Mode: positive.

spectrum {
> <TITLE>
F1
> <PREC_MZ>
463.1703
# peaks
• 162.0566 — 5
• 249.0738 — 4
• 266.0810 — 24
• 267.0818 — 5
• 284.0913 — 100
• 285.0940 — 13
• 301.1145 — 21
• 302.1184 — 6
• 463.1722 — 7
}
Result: Unassigned. RT = 93 s

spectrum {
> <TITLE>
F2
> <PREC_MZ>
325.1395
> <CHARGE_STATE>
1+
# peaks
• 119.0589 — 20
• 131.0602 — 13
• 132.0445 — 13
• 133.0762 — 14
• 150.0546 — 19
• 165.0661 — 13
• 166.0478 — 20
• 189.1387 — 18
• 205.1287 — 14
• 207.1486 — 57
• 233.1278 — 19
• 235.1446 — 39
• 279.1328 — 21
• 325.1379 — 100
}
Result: Ion C15H21N2O6+, likely [M+H]+ of C15H20N2O6; structure open. Likely class: Carboxylic acids and derivatives. Estimated probability 0.97. RT = 176 s.
Candidates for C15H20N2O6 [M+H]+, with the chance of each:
  CCC(C)C(N=CC=C1C=C(C(=O)O)NC(C(=O)O)C1)C(=O)O (0.39)
  CC(C)CC(N=CC=C1C=C(C(=O)O)NC(C(=O)O)C1)C(=O)O (0.09)
  something else (0.52)
Assigned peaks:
  325.1379 = precursor
  279.1328 = C14H19N2O4+
  235.1446 = C13H19N2O2+
  233.1278 = C13H17N2O2+
  207.1486 = C12H19N2O+
  189.1387 = C12H17N2+
  165.0661 = C8H9N2O2+
  150.0546 = C8H8NO2+
  133.0762 = C8H9N2+
  132.0445 = C8H6NO+
  131.0602 = C8H7N2+

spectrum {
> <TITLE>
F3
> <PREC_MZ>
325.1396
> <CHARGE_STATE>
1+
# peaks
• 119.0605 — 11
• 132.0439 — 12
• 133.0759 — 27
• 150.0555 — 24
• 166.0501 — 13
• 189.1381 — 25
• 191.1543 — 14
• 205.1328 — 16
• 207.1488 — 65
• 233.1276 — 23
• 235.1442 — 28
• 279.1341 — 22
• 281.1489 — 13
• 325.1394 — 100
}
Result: Ion C15H21N2O6+, likely [M+H]+ of C15H20N2O6; structure open. Likely class: Carboxylic acids and derivatives. Estimated probability 0.98. RT = 186 s.
Candidates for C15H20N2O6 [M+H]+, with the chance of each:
  CCC(C)C(N=CC=C1C=C(C(=O)O)NC(C(=O)O)C1)C(=O)O (0.39)
  CC(C)CC(N=CC=C1C=C(C(=O)O)NC(C(=O)O)C1)C(=O)O (0.09)
  something else (0.52)
Assigned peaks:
  325.1394 = precursor
  281.1489 = C14H21N2O4+
  279.1341 = C14H19N2O4+
  235.1442 = C13H19N2O2+
  233.1276 = C13H17N2O2+
  207.1488 = C12H19N2O+
  205.1328 = C12H17N2O+
  191.1543 = C12H19N2+
  189.1381 = C12H17N2+
  166.0501 = C8H8NO3+
  150.0555 = C8H8NO2+
  133.0759 = C8H9N2+
  132.0439 = C8H6NO+
  119.0605 = C7H7N2+

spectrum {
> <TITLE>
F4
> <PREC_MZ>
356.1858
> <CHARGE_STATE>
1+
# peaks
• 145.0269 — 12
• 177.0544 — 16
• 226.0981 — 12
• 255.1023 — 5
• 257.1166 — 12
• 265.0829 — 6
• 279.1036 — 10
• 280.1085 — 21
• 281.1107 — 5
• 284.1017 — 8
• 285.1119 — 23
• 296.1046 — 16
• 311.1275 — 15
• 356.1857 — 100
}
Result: Composition C21H26NO4+; not identified further. Estimated probability 1.00. RT = 201 s.
Assigned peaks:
  356.1857 = precursor
  311.1275 = C19H19O4+
  296.1046 = C18H16O4+•
  285.1119 = C17H17O4+
  280.1085 = C18H16O3+•
  257.1166 = C16H17O3+
  255.1023 = C16H15O3+
  226.0981 = C15H14O2+•
  177.0544 = C10H9O3+

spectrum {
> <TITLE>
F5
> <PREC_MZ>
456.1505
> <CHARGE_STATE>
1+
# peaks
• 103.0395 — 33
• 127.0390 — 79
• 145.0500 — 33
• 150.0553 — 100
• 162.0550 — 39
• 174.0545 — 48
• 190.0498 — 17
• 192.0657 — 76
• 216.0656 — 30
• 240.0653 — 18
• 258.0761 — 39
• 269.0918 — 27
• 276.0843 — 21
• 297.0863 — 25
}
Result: Ion C20H26NO11+, likely [M+H]+ of C20H25NO11; structure open. Estimated probability 0.97. RT = 206 s.
Candidates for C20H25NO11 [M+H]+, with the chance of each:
  CC(O)(CC(=O)O)CC(=O)OCC1OC(Oc2cc3cc[nH]c3cc2O)C(O)C(O)C1O (0.18)
  CC(O)(CC(=O)O)CC(=O)OCC1OC(Oc2cc(O)c3cc[nH]c3c2)C(O)C(O)C1O (in silico) (0.07)
  something else (0.75)
Assigned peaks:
  276.0843 = C11H16O8+•
  258.0761 = C14H12NO4+
  240.0653 = C14H10NO3+
  216.0656 = C12H10NO3+
  192.0657 = C10H10NO3+
  190.0498 = C10H8NO3+
  174.0545 = C10H8NO2+
  162.0550 = C9H8NO2+
  150.0553 = C8H8NO2+
  145.0500 = C6H9O4+
  127.0390 = C6H7O3+
  103.0395 = C4H7O3+

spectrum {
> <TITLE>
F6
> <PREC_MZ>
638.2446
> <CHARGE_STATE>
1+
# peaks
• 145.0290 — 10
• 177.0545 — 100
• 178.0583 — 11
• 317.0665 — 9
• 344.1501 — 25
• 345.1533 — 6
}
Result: Ion C30H40NO14+, likely [M+H]+ of C30H39NO14; structure open. Likely class: Organooxygen compounds. Estimated probability 0.94. RT = 231 s.
Candidates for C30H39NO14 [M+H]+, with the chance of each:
  COc1cc(C=CC(=O)NCCc2ccc(OC3OC(CO)C(O)C(O)C3OC3OCC(O)(CO)C3O)c(OC)c2)ccc1O (in silico) (0.14)
  COc1cc(C=CC(=O)NCCc2ccc(OC3OC(COC4OCC(O)C(O)C4O)C(O)C(O)C3O)c(OC)c2)ccc1O (in silico) (0.03)
  something else (0.83)
Assigned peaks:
  344.1501 = C19H22NO5+
  317.0665 = C16H13O7+
  177.0545 = C10H9O3+
  145.0290 = C9H5O2+

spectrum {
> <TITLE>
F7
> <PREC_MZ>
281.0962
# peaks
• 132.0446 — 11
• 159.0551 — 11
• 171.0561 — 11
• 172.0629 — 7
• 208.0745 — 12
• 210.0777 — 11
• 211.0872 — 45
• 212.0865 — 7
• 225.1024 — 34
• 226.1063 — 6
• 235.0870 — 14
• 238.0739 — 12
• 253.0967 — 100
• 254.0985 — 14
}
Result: No annotation. RT = 232 s

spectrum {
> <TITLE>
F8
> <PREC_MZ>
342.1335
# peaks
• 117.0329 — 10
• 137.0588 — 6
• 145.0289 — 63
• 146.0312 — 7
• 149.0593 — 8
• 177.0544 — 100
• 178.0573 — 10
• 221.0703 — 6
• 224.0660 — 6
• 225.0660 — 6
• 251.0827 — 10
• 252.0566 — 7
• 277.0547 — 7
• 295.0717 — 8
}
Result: Not annotated. RT = 238 s

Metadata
Source given for the study: food metagenome
Instrument: maXis
Preparation in this study: Ethanol extraction of food samples; C18 reversed-phase UHPLC, Bruker maXis Impact QTOF, positive-mode data-dependent LC-MS/MS.
Material: Beets_cooked_NS_as_to_form_NS_as_to_fat_added_in_cooking
Food description: beet
Extract: ethanol
Method: C18 RP-UHPLC, positive mode LC-MS/MS, Bruker maXis Impact
Study: GFOP - Food - Plate22 grain complex
